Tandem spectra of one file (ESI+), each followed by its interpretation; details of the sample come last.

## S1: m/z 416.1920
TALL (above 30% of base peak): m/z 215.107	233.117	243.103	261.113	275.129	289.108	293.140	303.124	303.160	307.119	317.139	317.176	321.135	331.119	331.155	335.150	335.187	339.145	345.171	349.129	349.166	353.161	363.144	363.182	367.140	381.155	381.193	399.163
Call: C19H30NO9+; most likely C19H26O9 as [M+NH4]+. No structure assigned. tR 385 s.
Peak formulas, by exact mass: 381.155 = C19H25O8+ loss of H2O + NH3; 367.140 = C18H23O8+ loss of CH7NO; 363.144 = C19H23O7+ loss of 2 H2O + NH3; 353.161 = C18H25O7+ loss of CH5NO2; 349.129 = C18H21O7+ loss of CH9NO2; 339.145 = C17H23O7+ loss of C2H7NO2; 335.150 = C18H23O6+ loss of CH7NO3; 331.119 = C18H19O6+ loss of CH11NO3; 321.135 = C17H21O6+ loss of C2H9NO3; 317.139 = C18H21O5+ loss of CH9NO4; 307.119 = C16H19O6+ loss of C3H11NO3; 303.160 = C18H23O4+ loss of CH7NO5; 303.124 = C17H19O5+ loss of C2H11NO4; 289.108 = C16H17O5+ loss of C3H13NO4; 275.129 = C16H19O4+ loss of C3H11NO5; 233.117 = C14H17O3+ loss of C5H13NO6; 215.107 = C14H15O2+

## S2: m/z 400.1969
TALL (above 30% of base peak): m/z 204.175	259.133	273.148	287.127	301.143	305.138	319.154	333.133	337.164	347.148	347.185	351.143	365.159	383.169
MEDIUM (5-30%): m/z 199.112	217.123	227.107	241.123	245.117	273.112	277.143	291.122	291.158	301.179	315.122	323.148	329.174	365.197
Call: The ion is C19H30NO8+. tR 385 s.
Peak formulas, by exact mass: 383.169 = C19H27O8+ loss of NH3; 365.159 = C19H25O7+ loss of H2O + NH3; 351.143 = C18H23O7+ loss of CH7NO; 337.164 = C18H25O6+ loss of CH5NO2; 333.133 = C18H21O6+ loss of CH9NO2; 323.148 = C17H23O6+ loss of C2H7NO2; 319.154 = C18H23O5+ loss of CH7NO3; 315.122 = C18H19O5+ loss of CH11NO3; 305.138 = C17H21O5+ loss of C2H9NO3; 301.143 = C18H21O4+ loss of CH9NO4; 291.158 = C17H23O4+ loss of C2H7NO4; 291.122 = C16H19O5+ loss of C3H11NO3; 287.127 = C17H19O4+ loss of C2H11NO4; 277.143 = C16H21O4+ loss of C3H9NO4; 273.148 = C17H21O3+ loss of C2H9NO5; 273.112 = C16H17O4+ loss of C3H13NO4; 259.133 = C16H19O3+ loss of C3H11NO5; 241.123 = C16H17O2+ loss of C3H13NO6; 217.123 = C14H17O2+ loss of C5H13NO6; 204.175 = C14H22N+ loss of C5H8O8; 199.112 = C14H15O+

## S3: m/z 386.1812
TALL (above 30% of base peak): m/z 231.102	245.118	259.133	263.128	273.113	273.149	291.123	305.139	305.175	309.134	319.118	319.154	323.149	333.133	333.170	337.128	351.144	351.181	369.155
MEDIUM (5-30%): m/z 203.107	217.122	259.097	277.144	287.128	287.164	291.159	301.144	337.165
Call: C18H28NO8+; most likely C18H24O8 as [M+NH4]+. No structure assigned. tR 385 s.
Peak formulas, by exact mass: 369.155 = C18H25O8+ loss of NH3; 351.144 = C18H23O7+ loss of H2O + NH3; 337.128 = C17H21O7+ loss of CH7NO; 333.133 = C18H21O6+ loss of 2 H2O + NH3; 323.149 = C17H23O6+ loss of CH5NO2; 319.118 = C17H19O6+ loss of CH9NO2; 309.134 = C16H21O6+ loss of C2H7NO2; 305.139 = C17H21O5+ loss of CH7NO3; 291.159 = C17H23O4+ loss of CH5NO4; 291.123 = C16H19O5+ loss of C2H9NO3; 287.128 = C17H19O4+ loss of CH9NO4; 277.144 = C16H21O4+ loss of C2H7NO4; 273.149 = C17H21O3+ loss of CH7NO5; 273.113 = C16H17O4+ loss of C2H11NO4; 263.128 = C15H19O4+ loss of C3H9NO4; 259.133 = C16H19O3+ loss of C2H9NO5; 259.097 = C15H15O4+ loss of C3H13NO4; 245.118 = C15H17O3+ loss of C3H11NO5; 217.122 = C14H17O2+ loss of C4H11NO6; 203.107 = C13H15O2+ loss of C5H13NO6

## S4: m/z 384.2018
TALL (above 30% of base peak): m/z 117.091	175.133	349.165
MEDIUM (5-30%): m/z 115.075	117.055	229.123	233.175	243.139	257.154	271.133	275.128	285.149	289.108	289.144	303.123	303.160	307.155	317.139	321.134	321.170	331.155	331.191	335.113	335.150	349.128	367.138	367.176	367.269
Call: C19H30NO7+; most likely C19H26O7 as [M+NH4]+. No structure assigned. tR 386 s.
Peak formulas, by exact mass: 367.176 = C19H27O7+ loss of NH3; 349.165 = C19H25O6+ loss of H2O + NH3; 335.150 = C18H23O6+ loss of CH7NO; 331.155 = C19H23O5+ loss of 2 H2O + NH3; 321.170 = C18H25O5+ loss of CH5NO2; 321.134 = C17H21O6+ loss of C2H9NO; 317.139 = C18H21O5+ loss of CH9NO2; 307.155 = C17H23O5+ loss of C2H7NO2; 303.160 = C18H23O4+ loss of CH7NO3; 303.123 = C17H19O5+ loss of C2H11NO2; 289.144 = C17H21O4+ loss of C2H9NO3; 289.108 = C16H17O5+ loss of C3H13NO2; 285.149 = C18H21O3+ loss of CH9NO4; 275.128 = C16H19O4+ loss of C3H11NO3; 271.133 = C17H19O3+ loss of C2H11NO4; 257.154 = C17H21O2+ loss of C2H9NO5; 243.139 = C16H19O2+ loss of C3H11NO5; 233.175 = C12H25O4+ loss of C7H5NO3; 175.133 = C9H19O3+; 117.091 = C6H13O2+; 117.055 = C5H9O3+; 115.075 = C6H11O2+

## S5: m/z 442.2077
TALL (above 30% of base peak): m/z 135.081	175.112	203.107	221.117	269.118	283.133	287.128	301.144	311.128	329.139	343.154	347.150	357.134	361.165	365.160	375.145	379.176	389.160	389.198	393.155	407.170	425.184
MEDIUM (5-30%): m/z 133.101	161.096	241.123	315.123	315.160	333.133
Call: C21H32NO9+; most likely C21H28O9 as [M+NH4]+. No structure assigned. tR 387 s.
Peak formulas, by exact mass: 407.170 = C21H27O8+ loss of H2O + NH3; 393.155 = C20H25O8+ loss of CH7NO; 389.160 = C21H25O7+ loss of 2 H2O + NH3; 379.176 = C20H27O7+ loss of CH5NO2; 375.145 = C20H23O7+ loss of CH9NO2; 365.160 = C19H25O7+ loss of C2H7NO2; 361.165 = C20H25O6+ loss of CH7NO3; 357.134 = C20H21O6+ loss of CH11NO3; 347.150 = C19H23O6+ loss of C2H9NO3; 343.154 = C20H23O5+ loss of CH9NO4; 333.133 = C18H21O6+ loss of C3H11NO3; 329.139 = C19H21O5+ loss of C2H11NO4; 315.160 = C19H23O4+ loss of C2H9NO5; 315.123 = C18H19O5+ loss of C3H13NO4; 311.128 = C19H19O4+ loss of C2H13NO5; 301.144 = C18H21O4+ loss of C3H11NO5; 283.133 = C18H19O3+ loss of C3H13NO6; 241.123 = C16H17O2+; 221.117 = C13H17O3+; 203.107 = C13H15O2+; 175.112 = C12H15O+; 161.096 = C11H13O+; 135.081 = C9H11O+; 133.101 = C10H13+

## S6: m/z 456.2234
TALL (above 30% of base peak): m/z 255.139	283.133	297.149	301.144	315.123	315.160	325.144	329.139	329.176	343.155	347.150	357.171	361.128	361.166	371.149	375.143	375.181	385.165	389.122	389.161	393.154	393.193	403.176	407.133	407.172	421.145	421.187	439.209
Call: C22H34NO9+; most likely C22H30O9 as [M+NH4]+. No structure assigned. tR 387 s.
Peak formulas, by exact mass: 421.187 = C22H29O8+ loss of H2O + NH3; 407.172 = C21H27O8+ loss of CH7NO; 403.176 = C22H27O7+ loss of 2 H2O + NH3; 393.154 = C20H25O8+ loss of C2H9NO; 389.161 = C21H25O7+ loss of CH9NO2; 385.165 = C22H25O6+ loss of H9NO3; 375.181 = C21H27O6+ loss of CH7NO3; 375.143 = C20H23O7+ loss of C2H11NO2; 371.149 = C21H23O6+ loss of CH11NO3; 361.166 = C20H25O6+ loss of C2H9NO3; 361.128 = C19H21O7+ loss of C3H13NO2; 357.171 = C21H25O5+ loss of CH9NO4; 347.150 = C19H23O6+ loss of C3H11NO3; 343.155 = C20H23O5+ loss of C2H11NO4; 329.176 = C20H25O4+ loss of C2H9NO5; 329.139 = C19H21O5+ loss of C3H13NO4; 325.144 = C20H21O4+ loss of C2H13NO5; 315.160 = C19H23O4+ loss of C3H11NO5; 297.149 = C19H21O3+ loss of C3H13NO6

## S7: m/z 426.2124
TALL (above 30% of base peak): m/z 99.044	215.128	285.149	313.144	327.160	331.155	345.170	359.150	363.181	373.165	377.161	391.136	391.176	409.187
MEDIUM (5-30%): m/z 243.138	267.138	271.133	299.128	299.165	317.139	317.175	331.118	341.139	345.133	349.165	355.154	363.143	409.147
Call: C21H32NO8+; most likely C21H28O8 as [M+NH4]+. No structure assigned. tR 387 s.
Peak formulas, by exact mass: 409.187 = C21H29O8+ loss of NH3; 391.176 = C21H27O7+ loss of H2O + NH3; 377.161 = C20H25O7+ loss of CH7NO; 373.165 = C21H25O6+ loss of 2 H2O + NH3; 363.181 = C20H27O6+ loss of CH5NO2; 363.143 = C19H23O7+ loss of C2H9NO; 359.150 = C20H23O6+ loss of CH9NO2; 355.154 = C21H23O5+ loss of H9NO3; 349.165 = C19H25O6+ loss of C2H7NO2; 345.170 = C20H25O5+ loss of CH7NO3; 345.133 = C19H21O6+ loss of C2H11NO2; 341.139 = C20H21O5+ loss of CH11NO3; 331.155 = C19H23O5+ loss of C2H9NO3; 331.118 = C18H19O6+ loss of C3H13NO2; 327.160 = C20H23O4+ loss of CH9NO4; 317.175 = C19H25O4+ loss of C2H7NO4; 317.139 = C18H21O5+ loss of C3H11NO3; 313.144 = C19H21O4+ loss of C2H11NO4; 299.165 = C19H23O3+ loss of C2H9NO5; 299.128 = C18H19O4+ loss of C3H13NO4; 285.149 = C18H21O3+ loss of C3H11NO5; 267.138 = C18H19O2+ loss of C3H13NO6; 243.138 = C16H19O2+ loss of C5H13NO6; 215.128 = C11H19O4+; 99.044 = C5H7O2+

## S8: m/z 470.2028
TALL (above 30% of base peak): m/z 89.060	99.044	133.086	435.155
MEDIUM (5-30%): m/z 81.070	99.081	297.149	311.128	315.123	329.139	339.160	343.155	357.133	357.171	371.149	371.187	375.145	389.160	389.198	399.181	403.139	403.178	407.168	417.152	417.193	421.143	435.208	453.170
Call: C22H32NO10+; most likely C22H28O10 as [M+NH4]+. No structure assigned. tR 388 s.
Peak formulas, by exact mass: 403.139 = C21H23O8+ loss of CH9NO2; 389.160 = C21H25O7+ loss of CH7NO3; 375.145 = C20H23O7+ loss of C2H9NO3; 371.149 = C21H23O6+ loss of CH9NO4; 357.171 = C21H25O5+ loss of CH7NO5; 357.133 = C20H21O6+ loss of C2H11NO4; 343.155 = C20H23O5+ loss of C2H9NO5; 339.160 = C21H23O4+ loss of CH9NO6; 329.139 = C19H21O5+ loss of C3H11NO5; 311.128 = C19H19O4+ loss of C3H13NO6; 297.149 = C19H21O3+ loss of C3H11NO7; 133.086 = C6H13O3+; 99.081 = C6H11O+; 99.044 = C5H7O2+; 89.060 = C4H9O2+; 81.070 = C6H9+

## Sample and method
Source given for the study: environmental samples
Mass spectrometer: Q Exactive
Preparation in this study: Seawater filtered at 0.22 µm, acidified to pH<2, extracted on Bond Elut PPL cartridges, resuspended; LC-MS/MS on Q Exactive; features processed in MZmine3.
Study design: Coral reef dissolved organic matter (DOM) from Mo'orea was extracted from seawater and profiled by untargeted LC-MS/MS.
Setting: coral reef, Mo'orea
Method: Q Exactive LC-MS/MS, PPL extract
Material: seawater DOM (PPL extract)
Dataset: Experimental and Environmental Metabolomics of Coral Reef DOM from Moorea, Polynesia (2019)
